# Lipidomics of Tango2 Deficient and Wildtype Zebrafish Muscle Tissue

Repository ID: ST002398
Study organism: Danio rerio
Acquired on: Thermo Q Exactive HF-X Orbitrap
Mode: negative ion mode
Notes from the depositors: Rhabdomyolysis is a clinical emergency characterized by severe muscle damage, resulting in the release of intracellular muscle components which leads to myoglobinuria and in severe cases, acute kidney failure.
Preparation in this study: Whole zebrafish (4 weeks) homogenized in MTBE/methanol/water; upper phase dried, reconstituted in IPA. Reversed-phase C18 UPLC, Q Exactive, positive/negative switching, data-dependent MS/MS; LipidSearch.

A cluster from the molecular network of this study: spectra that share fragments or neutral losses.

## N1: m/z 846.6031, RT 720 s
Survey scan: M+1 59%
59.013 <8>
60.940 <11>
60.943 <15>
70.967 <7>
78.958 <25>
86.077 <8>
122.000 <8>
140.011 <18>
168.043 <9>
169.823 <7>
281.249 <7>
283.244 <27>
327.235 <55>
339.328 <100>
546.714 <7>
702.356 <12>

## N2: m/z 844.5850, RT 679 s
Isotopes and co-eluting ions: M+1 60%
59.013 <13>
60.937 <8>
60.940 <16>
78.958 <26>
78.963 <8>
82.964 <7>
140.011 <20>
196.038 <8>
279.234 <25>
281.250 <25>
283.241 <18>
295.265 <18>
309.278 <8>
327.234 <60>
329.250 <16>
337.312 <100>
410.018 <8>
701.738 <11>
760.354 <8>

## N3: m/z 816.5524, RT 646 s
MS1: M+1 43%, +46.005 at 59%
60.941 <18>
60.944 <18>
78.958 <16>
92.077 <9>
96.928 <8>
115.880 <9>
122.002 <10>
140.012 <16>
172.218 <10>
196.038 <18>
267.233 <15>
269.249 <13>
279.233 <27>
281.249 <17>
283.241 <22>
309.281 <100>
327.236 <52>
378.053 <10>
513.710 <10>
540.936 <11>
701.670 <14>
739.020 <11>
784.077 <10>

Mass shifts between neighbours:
N2 to N1: +2.018, +H2
N3 to N2: +28.033, +C2H4

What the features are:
N2: Lipid: PE 22:1_22:6 (C49H84NO8P, [M-H]-). Chain lengths come from the fragments; sn-positions and double-bond positions are open.
N1: [M-H]- of PE 22:0_22:6, C49H86NO8P (rule-based lipid annotation).
N3: Level 3: PE 20:1_22:6 | C47H80NO8P | [M-H]-.
